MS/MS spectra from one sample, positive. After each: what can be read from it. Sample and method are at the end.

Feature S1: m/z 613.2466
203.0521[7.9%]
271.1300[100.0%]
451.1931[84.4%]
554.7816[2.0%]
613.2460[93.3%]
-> Composition C27H42NaO14+; not identified further. (p = 0.96). RT = 224 s.
Peaks:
  613.2460: C27H42NaO14+ (precursor)
  451.1931: C21H32NaO9+
  271.1300: C15H20NaO3+
  203.0521: C6H12NaO6+

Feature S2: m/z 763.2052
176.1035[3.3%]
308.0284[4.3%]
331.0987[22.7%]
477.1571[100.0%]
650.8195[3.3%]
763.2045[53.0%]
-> [M+Na]+ of C33H40O19: Clitorin, CC1OC(OCC2OC(Oc3c(-c4ccc(O)cc4)oc4cc(O)cc(O)c4c3=O)C(OC3OC(C)C(O)C(O)C3O)C(O)C2O)C(O)C(O)C1O, or an isomer much like it. Likely class: Flavonoids. (p = 0.97). RT = 252 s.
Peaks:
  763.2045: C33H40NaO19+ (precursor)
  331.0987: C21H15O4+
Possible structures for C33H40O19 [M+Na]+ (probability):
  Clitorin, CC1OC(OCC2OC(Oc3c(-c4ccc(O)cc4)oc4cc(O)cc(O)c4c3=O)C(OC3OC(C)C(O)C(O)C3O)C(O)C2O)C(O)C(O)C1O: 22%
  CC1OC(OCC2OC(Oc3c(-c4ccc(O)cc4)oc4cc(O)cc(O)c4c3=O)C(O)C(OC3OC(C)C(O)C(O)C3O)C2O)C(O)C(O)C1O: 9%
  other: 69%

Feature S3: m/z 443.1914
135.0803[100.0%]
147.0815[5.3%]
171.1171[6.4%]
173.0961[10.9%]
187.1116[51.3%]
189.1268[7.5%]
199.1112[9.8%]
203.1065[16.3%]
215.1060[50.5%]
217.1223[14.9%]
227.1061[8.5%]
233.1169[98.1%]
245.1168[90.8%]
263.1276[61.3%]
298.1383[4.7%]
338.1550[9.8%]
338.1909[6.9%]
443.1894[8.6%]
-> C21H31O10+; most likely C21H30O10 as [M+H]+. No structure assigned. Likely class: Prenol lipids. (p = 0.97). RT = 219 s.
Peaks:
  443.1894: C21H31O10+ (precursor)
  263.1276: C15H19O4+
  245.1168: C15H17O3+
  233.1169: C14H17O3+
  227.1061: C15H15O2+
  217.1223: C14H17O2+
  215.1060: C14H15O2+
  203.1065: C13H15O2+
  199.1112: C14H15O+
  189.1268: C13H17O+
  187.1116: C13H15O+
  173.0961: C12H13O+
  171.1171: C13H15+
  147.0815: C10H11O+
  135.0803: C9H11O+
Possible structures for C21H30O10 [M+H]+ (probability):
  CC(C=CC1(O)C(C)=CC(=O)CC1(C)COC1OC(CO)C(O)C(O)C1O)=CC(=O)O: 8%
  CC(C=CC1(O)C(COC2OC(CO)C(O)C(O)C2O)=CC(=O)CC1(C)C)=CC(=O)O: 5%
  other: 87%

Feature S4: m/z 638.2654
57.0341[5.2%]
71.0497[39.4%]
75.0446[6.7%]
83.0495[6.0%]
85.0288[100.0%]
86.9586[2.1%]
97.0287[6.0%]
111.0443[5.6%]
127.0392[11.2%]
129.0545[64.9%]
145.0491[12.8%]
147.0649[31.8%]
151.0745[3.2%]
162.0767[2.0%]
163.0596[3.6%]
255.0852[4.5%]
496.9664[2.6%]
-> C27H44NO16+; most likely C27H40O16 as [M+NH4]+. No structure assigned. (p = 0.99). RT = 241 s.
Peaks:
  147.0649: C6H11O4+
  145.0491: C6H9O4+
  129.0545: C6H9O3+
  127.0392: C6H7O3+
  111.0443: C6H7O2+
  97.0287: C5H5O2+
  85.0288: C4H5O2+
  83.0495: C5H7O+
  75.0446: C3H7O2+
  71.0497: C4H7O+
  57.0341: C3H5O+

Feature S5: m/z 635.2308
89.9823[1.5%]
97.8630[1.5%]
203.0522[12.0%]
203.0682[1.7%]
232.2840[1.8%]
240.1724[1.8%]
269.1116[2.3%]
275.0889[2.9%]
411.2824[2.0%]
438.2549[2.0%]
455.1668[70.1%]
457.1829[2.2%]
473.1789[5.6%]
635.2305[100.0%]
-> C29H40NaO14+; most likely C29H40O14 as [M+Na]+. No structure assigned. (p = 0.96). RT = 245 s.
Peaks:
  635.2305: C29H40NaO14+ (precursor)
  473.1789: C23H30NaO9+
  455.1668: C23H28NaO8+
  275.0889: C13H16NaO5+
  203.0522: C6H12NaO6+
Possible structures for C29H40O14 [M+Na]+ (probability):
  COc1cc(C(O)CC2COC(c3cc(OC)c(O)c(OC)c3)C2COC2OC(CO)C(O)C(O)C2O)cc(OC)c1O: 9%
  COc1cc(C(OC2OC(CO)C(O)C(O)C2O)C2COC(c3cc(OC)c(OC)c(OC)c3)C2CO)cc(OC)c1O (in silico): 4%
  other: 87%

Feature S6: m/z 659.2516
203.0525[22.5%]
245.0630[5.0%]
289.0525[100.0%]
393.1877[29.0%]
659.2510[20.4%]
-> C28H44NaO16+; most likely C28H44O16 as [M+Na]+. No structure assigned. (p = 0.96). RT = 253 s.
Peaks:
  659.2510: C28H44NaO16+ (precursor)
  393.1877: C19H30NaO7+
  289.0525: C9H14NaO9+
  245.0630: C8H14NaO7+
  203.0525: C6H12NaO6+

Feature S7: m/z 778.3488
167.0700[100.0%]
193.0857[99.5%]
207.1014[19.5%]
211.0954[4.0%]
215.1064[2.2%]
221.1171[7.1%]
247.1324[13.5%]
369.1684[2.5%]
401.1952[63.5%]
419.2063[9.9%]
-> C35H56NO18+; most likely C35H52O18 as [M+NH4]+. No structure assigned. Likely class: Diarylheptanoids. (p = 0.96). RT = 238 s.
Peaks:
  419.2063: C23H31O7+
  401.1952: C23H29O6+
  247.1324: C15H19O3+
  221.1171: C13H17O3+
  207.1014: C12H15O3+
  193.0857: C11H13O3+
  167.0700: C9H11O3+

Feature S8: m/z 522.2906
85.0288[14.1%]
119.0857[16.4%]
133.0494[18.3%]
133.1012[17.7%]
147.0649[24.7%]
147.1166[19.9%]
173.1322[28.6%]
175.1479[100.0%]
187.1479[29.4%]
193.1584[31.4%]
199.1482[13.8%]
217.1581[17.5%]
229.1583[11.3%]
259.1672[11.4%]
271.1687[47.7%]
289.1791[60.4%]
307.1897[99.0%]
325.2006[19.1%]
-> C24H44NO11+; most likely C24H40O11 as [M+NH4]+. No structure assigned. (p = 0.98). RT = 243 s.
Peaks:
  325.2006: C18H29O5+
  271.1687: C18H23O2+
  229.1583: C16H21O+
  217.1581: C15H21O+
  199.1482: C15H19+
  193.1584: C13H21O+
  187.1479: C14H19+
  175.1479: C13H19+
  173.1322: C13H17+
  147.1166: C11H15+
  147.0649: C6H11O4+
  133.1012: C10H13+
  133.0494: C5H9O4+
  119.0857: C9H11+
  85.0288: C4H5O2+

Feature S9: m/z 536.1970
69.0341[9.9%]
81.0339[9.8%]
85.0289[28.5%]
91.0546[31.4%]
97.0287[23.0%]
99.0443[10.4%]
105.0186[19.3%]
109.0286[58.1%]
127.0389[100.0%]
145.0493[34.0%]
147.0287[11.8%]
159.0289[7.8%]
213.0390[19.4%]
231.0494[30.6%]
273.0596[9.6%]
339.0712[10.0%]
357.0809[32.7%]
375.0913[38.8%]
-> C22H34NO14+; most likely C22H30O14 as [M+NH4]+. No structure assigned. (p = 0.99). RT = 243 s.
Peaks:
  375.0913: C15H19O11+
  357.0809: C15H17O10+
  273.0596: C11H13O8+
  231.0494: C9H11O7+
  213.0390: C9H9O6+
  159.0289: C6H7O5+
  147.0287: C5H7O5+
  145.0493: C6H9O4+
  127.0389: C6H7O3+
  109.0286: C6H5O2+
  105.0186: C3H5O4+
  99.0443: C5H7O2+
  97.0287: C5H5O2+
  91.0546: C7H7+
  85.0289: C4H5O2+
  81.0339: C5H5O+
  69.0341: C4H5O+
Possible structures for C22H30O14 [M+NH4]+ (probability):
  O=C(O)CC(=O)OCC1OC(OCC2OC(OCc3ccccc3)C(O)C(O)C2O)C(O)C(O)C1O (in silico): 18%
  other: 82%

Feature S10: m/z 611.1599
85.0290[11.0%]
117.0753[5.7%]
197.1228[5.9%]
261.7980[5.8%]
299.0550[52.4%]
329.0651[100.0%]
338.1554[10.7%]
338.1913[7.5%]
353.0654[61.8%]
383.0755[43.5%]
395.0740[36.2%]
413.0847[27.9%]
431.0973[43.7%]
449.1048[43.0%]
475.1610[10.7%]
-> Composition C27H31O16+; not identified further. Likely class: Flavonoids. (p = 1.00). RT = 235 s.
Peaks:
  475.1610: C24H27O10+
  431.0973: C21H19O10+
  383.0755: C20H15O8+
  353.0654: C19H13O7+
  329.0651: C17H13O7+
  299.0550: C16H11O6+
  85.0290: C4H5O2+

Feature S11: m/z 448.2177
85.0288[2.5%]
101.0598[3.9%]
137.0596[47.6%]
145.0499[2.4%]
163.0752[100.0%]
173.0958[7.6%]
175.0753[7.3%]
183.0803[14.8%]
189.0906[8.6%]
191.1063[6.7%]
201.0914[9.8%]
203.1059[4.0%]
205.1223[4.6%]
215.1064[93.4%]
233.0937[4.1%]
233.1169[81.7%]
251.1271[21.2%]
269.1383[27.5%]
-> C20H34NO10+; most likely C20H30O10 as [M+NH4]+. No structure assigned. (p = 0.98). RT = 238 s.
Peaks:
  269.1383: C14H21O5+
  251.1271: C14H19O4+
  233.1169: C14H17O3+
  215.1064: C14H15O2+
  205.1223: C13H17O2+
  201.0914: C13H13O2+
  191.1063: C12H15O2+
  189.0906: C12H13O2+
  183.0803: C13H11O+
  175.0753: C11H11O2+
  173.0958: C12H13O+
  163.0752: C10H11O2+
  137.0596: C8H9O2+

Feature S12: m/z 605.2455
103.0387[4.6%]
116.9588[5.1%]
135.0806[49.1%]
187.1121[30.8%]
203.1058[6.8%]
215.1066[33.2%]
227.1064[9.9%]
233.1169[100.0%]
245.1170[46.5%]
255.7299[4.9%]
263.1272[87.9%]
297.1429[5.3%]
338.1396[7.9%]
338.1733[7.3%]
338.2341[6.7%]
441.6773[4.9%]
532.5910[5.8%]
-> C27H41O15+; most likely C27H40O15 as [M+H]+. No structure assigned. Likely class: Prenol lipids. (p = 0.96). RT = 219 s.
Peaks:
  263.1272: C15H19O4+
  245.1170: C15H17O3+
  233.1169: C14H17O3+
  227.1064: C15H15O2+
  215.1066: C14H15O2+
  187.1121: C13H15O+
  135.0806: C9H11O+
  103.0387: C4H7O3+

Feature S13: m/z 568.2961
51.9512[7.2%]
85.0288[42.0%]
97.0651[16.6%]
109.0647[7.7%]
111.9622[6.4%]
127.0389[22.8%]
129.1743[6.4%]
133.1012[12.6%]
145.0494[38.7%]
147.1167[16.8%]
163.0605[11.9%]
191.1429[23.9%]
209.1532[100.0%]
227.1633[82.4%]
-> C25H46NO13+; most likely C25H42O13 as [M+NH4]+. No structure assigned. (p = 0.97). RT = 247 s.
Peaks:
  227.1633: C13H23O3+
  209.1532: C13H21O2+
  191.1429: C13H19O+
  163.0605: C6H11O5+
  147.1167: C11H15+
  145.0494: C6H9O4+
  133.1012: C10H13+
  127.0389: C6H7O3+
  109.0647: C7H9O+
  97.0651: C6H9O+
  85.0288: C4H5O2+

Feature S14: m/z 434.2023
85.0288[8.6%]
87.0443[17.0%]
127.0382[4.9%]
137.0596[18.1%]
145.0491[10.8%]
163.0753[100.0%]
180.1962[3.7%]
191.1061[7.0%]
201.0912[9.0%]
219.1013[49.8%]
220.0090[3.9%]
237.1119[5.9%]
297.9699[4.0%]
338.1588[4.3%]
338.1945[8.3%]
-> Composition C19H32NO10+; not identified further. (p = 0.90). RT = 208 s.
Peaks:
  338.1588: C17H24NO6+ (C2H8O4 lost)
  237.1119: C13H17O4+
  219.1013: C13H15O3+
  201.0912: C13H13O2+
  191.1061: C12H15O2+
  163.0753: C10H11O2+
  145.0491: C6H9O4+
  137.0596: C8H9O2+
  127.0382: C6H7O3+
  87.0443: C4H7O2+
  85.0288: C4H5O2+
Possible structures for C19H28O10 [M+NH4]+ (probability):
  COc1cc(C=CCO)ccc1OC(CO)COC1OC(CO)C(O)C(O)C1O: 13%
  other: 87%

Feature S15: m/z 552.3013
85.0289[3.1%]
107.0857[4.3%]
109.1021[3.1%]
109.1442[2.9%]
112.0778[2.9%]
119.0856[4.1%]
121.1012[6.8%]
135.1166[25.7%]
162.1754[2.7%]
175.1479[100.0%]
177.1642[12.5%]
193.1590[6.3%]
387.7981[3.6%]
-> C25H46NO12+; most likely C25H42O12 as [M+NH4]+. No structure assigned. Likely class: Prenol lipids. (p = 0.94). RT = 233 s.
Peaks:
  193.1590: C13H21O+
  177.1642: C13H21+
  175.1479: C13H19+
  135.1166: C10H15+
  121.1012: C9H13+
  119.0856: C9H11+
  107.0857: C8H11+
Possible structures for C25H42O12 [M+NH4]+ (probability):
  CC1=C(C=CC(C)OC2OC(CO)C(O)C(O)C2O)C(C)(C)CC(OC2OC(CO)C(O)C(O)C2O)C1: 23%
  3-hydroxy-beta-ionol 3-[glucosyl-(1->6)-glucoside], CC1=C(C=CC(C)O)C(C)(C)CC(OC2OC(COC3OC(CO)C(O)C(O)C3O)C(O)C(O)C2O)C1: 6%
  other: 71%

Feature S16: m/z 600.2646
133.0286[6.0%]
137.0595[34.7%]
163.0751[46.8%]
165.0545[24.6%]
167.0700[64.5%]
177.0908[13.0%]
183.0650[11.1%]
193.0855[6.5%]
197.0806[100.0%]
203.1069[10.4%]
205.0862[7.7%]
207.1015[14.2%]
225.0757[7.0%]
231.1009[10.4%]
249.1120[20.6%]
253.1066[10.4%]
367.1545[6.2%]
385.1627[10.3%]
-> C28H42NO13+; most likely C28H38O13 as [M+NH4]+. No structure assigned. (p = 0.96). RT = 256 s.
Peaks:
  253.1066: C13H17O5+
  249.1120: C14H17O4+
  231.1009: C14H15O3+
  225.0757: C11H13O5+
  207.1015: C12H15O3+
  205.0862: C12H13O3+
  203.1069: C13H15O2+
  197.0806: C10H13O4+
  193.0855: C11H13O3+
  183.0650: C9H11O4+
  177.0908: C11H13O2+
  167.0700: C9H11O3+
  165.0545: C9H9O3+
  163.0751: C10H11O2+
  137.0595: C8H9O2+
  133.0286: C8H5O2+

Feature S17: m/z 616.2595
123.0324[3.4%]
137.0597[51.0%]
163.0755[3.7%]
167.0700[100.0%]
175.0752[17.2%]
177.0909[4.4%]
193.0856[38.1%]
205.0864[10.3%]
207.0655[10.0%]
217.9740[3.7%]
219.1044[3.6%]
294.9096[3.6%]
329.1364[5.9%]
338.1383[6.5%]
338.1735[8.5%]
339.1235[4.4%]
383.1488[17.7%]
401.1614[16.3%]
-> C28H42NO14+; most likely C28H38O14 as [M+NH4]+. No structure assigned. Likely class: Lignan glycosides. (p = 0.98). RT = 221 s.
Peaks:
  338.1383: C20H20NO4+
  207.0655: C11H11O4+
  205.0864: C12H13O3+
  193.0856: C11H13O3+
  177.0909: C11H13O2+
  175.0752: C11H11O2+
  167.0700: C9H11O3+
  137.0597: C8H9O2+

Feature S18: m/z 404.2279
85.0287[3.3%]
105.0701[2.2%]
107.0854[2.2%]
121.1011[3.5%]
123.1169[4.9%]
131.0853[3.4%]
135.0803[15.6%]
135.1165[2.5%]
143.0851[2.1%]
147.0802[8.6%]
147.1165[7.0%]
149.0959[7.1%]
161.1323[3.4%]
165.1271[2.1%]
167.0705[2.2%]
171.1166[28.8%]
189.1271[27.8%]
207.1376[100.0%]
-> C19H34NO8+; most likely C19H30O8 as [M+NH4]+. No structure assigned. Likely class: Prenol lipids. (p = 0.99). RT = 233 s.
Peaks:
  207.1376: C13H19O2+
  189.1271: C13H17O+
  171.1166: C13H15+
  149.0959: C10H13O+
  147.1165: C11H15+
  147.0802: C10H11O+
  135.0803: C9H11O+
  123.1169: C9H15+

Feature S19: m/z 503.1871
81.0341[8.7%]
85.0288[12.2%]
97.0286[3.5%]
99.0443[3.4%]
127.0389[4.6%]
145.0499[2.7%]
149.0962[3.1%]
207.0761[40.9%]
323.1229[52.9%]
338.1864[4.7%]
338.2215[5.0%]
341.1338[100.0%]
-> C21H31N2O12+; most likely C21H30N2O12 as [M+H]+. No structure assigned. (p = 0.94). RT = 198 s.
Peaks:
  341.1338: C15H21N2O7+
  323.1229: C15H19N2O6+
  207.0761: C10H11N2O3+
  127.0389: C6H7O3+
  85.0288: C4H5O2+
  81.0341: C5H5O+

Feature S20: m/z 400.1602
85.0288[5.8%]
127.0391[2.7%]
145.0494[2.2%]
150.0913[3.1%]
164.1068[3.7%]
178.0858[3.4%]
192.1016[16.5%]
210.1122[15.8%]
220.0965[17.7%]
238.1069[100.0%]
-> Composition C18H26NO9+; not identified further. (p = 0.96). RT = 248 s.
Peaks:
  238.1069: C12H16NO4+
  220.0965: C12H14NO3+
  210.1122: C11H16NO3+
  192.1016: C11H14NO2+
  85.0288: C4H5O2+

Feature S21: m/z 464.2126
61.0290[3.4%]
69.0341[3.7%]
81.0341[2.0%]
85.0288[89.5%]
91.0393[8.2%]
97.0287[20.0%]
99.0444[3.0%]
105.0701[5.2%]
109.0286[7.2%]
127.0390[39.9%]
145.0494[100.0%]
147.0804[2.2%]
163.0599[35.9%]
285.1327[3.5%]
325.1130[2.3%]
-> C20H34NO11+; most likely C20H30O11 as [M+NH4]+. No structure assigned. Likely class: Organooxygen compounds. (p = 1.00). RT = 234 s.
Peaks:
  163.0599: C6H11O5+
  145.0494: C6H9O4+
  127.0390: C6H7O3+
  109.0286: C6H5O2+
  105.0701: C8H9+
  97.0287: C5H5O2+
  91.0393: C3H7O3+
  85.0288: C4H5O2+
Possible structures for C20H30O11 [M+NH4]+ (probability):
  OCC1OC(OCC2OC(OCCc3ccccc3)C(O)C(O)C2O)C(O)C(O)C1O: 13%
  Phenethyl sophoroside, OCC1OC(OC2C(OCCc3ccccc3)OC(CO)C(O)C2O)C(O)C(O)C1O: 7%
  other: 80%

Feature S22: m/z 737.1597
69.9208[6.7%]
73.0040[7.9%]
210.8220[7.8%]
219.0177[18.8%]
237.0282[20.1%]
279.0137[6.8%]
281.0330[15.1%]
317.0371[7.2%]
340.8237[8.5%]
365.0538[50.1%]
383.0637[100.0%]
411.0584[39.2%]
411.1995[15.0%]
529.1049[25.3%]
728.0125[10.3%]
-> Unassigned. RT = 227 s

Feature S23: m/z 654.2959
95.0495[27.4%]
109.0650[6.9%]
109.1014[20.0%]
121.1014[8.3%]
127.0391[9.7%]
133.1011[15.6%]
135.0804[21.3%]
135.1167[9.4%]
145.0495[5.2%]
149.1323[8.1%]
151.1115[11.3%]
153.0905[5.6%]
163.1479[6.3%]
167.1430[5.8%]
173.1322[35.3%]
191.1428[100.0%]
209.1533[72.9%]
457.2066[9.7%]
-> C28H48NO16+; most likely C28H44O16 as [M+NH4]+. No structure assigned. (p = 0.96). RT = 256 s.
Peaks:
  457.2066: C22H33O10+
  209.1533: C13H21O2+
  191.1428: C13H19O+
  173.1322: C13H17+
  167.1430: C11H19O+
  163.1479: C12H19+
  153.0905: C9H13O2+
  151.1115: C10H15O+
  149.1323: C11H17+
  145.0495: C6H9O4+
  135.1167: C10H15+
  135.0804: C9H11O+
  133.1011: C10H13+
  127.0391: C6H7O3+
  121.1014: C9H13+
  109.1014: C8H13+
  109.0650: C7H9O+
  95.0495: C6H7O+

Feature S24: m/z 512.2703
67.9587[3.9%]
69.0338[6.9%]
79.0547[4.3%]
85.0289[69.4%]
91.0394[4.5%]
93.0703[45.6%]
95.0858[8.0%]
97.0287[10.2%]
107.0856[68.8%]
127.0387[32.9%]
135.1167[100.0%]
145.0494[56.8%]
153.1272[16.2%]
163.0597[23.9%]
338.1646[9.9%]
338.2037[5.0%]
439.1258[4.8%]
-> C22H42NO12+; most likely C22H38O12 as [M+NH4]+. No structure assigned. (p = 0.99). RT = 233 s.
Peaks:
  163.0597: C6H11O5+
  153.1272: C10H17O+
  145.0494: C6H9O4+
  135.1167: C10H15+
  127.0387: C6H7O3+
  107.0856: C8H11+
  97.0287: C5H5O2+
  95.0858: C7H11+
  93.0703: C7H9+
  91.0394: C3H7O3+
  85.0289: C4H5O2+
  79.0547: C6H7+
  69.0338: C4H5O+

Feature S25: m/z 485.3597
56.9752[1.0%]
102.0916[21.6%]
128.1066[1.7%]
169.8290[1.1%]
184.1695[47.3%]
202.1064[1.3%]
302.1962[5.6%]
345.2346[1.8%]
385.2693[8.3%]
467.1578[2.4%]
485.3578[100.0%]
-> C26H49N2O6+; most likely C26H48N2O6 as [M+H]+. No structure assigned. Likely class: Piperidines. (p = 0.99). RT = 116 s.
Peaks:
  485.3578: C26H49N2O6+ (precursor)
  385.2693: C20H37N2O5+
  302.1962: C15H28NO5+
  184.1695: C11H22NO+
  102.0916: C5H12NO+
Possible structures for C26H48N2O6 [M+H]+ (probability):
  CC1(C)CC(OC(=O)CCC(=O)OC2CC(C)(C)N(CCO)C(C)(C)C2)CC(C)(C)N1CCO: 49%
  CCON1C(C)(C)CC(OC(=O)CCC(=O)OC2CC(C)(C)N(OCC)C(C)(C)C2)CC1(C)C: 5%
  other: 46%

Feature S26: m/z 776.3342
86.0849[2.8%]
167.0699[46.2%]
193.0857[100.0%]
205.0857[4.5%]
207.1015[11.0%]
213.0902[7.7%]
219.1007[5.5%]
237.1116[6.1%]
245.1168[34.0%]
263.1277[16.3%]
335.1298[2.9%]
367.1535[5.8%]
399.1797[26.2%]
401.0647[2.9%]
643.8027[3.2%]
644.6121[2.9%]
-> C35H54NO18+; most likely C35H50O18 as [M+NH4]+. No structure assigned. (p = 0.99). RT = 229 s.
Peaks:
  399.1797: C23H27O6+
  367.1535: C22H23O5+
  263.1277: C15H19O4+
  245.1168: C15H17O3+
  237.1116: C13H17O4+
  207.1015: C12H15O3+
  205.0857: C12H13O3+
  193.0857: C11H13O3+
  167.0699: C9H11O3+

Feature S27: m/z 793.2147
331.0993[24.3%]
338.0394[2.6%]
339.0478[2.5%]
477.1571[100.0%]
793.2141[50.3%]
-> [M+Na]+ of C34H42O20: Typhaneoside, COc1cc(-c2oc3cc(O)cc(O)c3c(=O)c2OC2OC(COC3OC(C)C(O)C(O)C3O)C(O)C(O)C2OC2OC(C)C(O)C(O)C2O)ccc1O, or an isomer much like it. (p = 1.00). RT = 255 s.
Peaks:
  793.2141: C34H42NaO20+ (precursor)
  331.0993: C12H20NaO9+

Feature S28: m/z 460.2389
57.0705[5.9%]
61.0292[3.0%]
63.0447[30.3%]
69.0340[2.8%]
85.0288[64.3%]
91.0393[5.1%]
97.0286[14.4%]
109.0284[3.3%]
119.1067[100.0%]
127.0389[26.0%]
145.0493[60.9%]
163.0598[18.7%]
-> C18H38NO12+; most likely C18H34O12 as [M+NH4]+. No structure assigned. Likely class: Organooxygen compounds. (p = 0.99). RT = 220 s.
Peaks:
  163.0598: C6H11O5+
  145.0493: C6H9O4+
  127.0389: C6H7O3+
  119.1067: C6H15O2+
  97.0286: C5H5O2+
  91.0393: C3H7O3+
  85.0288: C4H5O2+
  63.0447: C2H7O2+
  57.0705: C4H9+
Possible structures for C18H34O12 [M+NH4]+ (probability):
  CCCCOCCOC1OC(CO)C(OC2OC(CO)C(O)C(O)C2O)C(O)C1O (in silico): 6%
  CCCCOCCOC1OC(COC2OC(CO)C(O)C(O)C2O)C(O)C(O)C1O (in silico): 4%
  other: 90%

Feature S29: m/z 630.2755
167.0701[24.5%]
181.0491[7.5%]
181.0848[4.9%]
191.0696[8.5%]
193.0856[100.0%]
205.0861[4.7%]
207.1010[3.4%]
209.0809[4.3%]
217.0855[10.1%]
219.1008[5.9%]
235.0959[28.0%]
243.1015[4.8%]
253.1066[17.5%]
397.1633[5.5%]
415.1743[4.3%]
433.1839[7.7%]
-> C29H44NO14+; most likely C29H40O14 as [M+NH4]+. No structure assigned. (p = 0.98). RT = 227 s.
Peaks:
  253.1066: C13H17O5+
  243.1015: C15H15O3+
  235.0959: C13H15O4+
  219.1008: C13H15O3+
  217.0855: C13H13O3+
  209.0809: C11H13O4+
  205.0861: C12H13O3+
  193.0856: C11H13O3+
  191.0696: C11H11O3+
  181.0491: C9H9O4+
  167.0701: C9H11O3+

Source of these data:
Organism: Alpinia officinarum
MS platform: Orbitrap Fusion
Setting: botanical garden, adult live plants
Material: leaf
Study: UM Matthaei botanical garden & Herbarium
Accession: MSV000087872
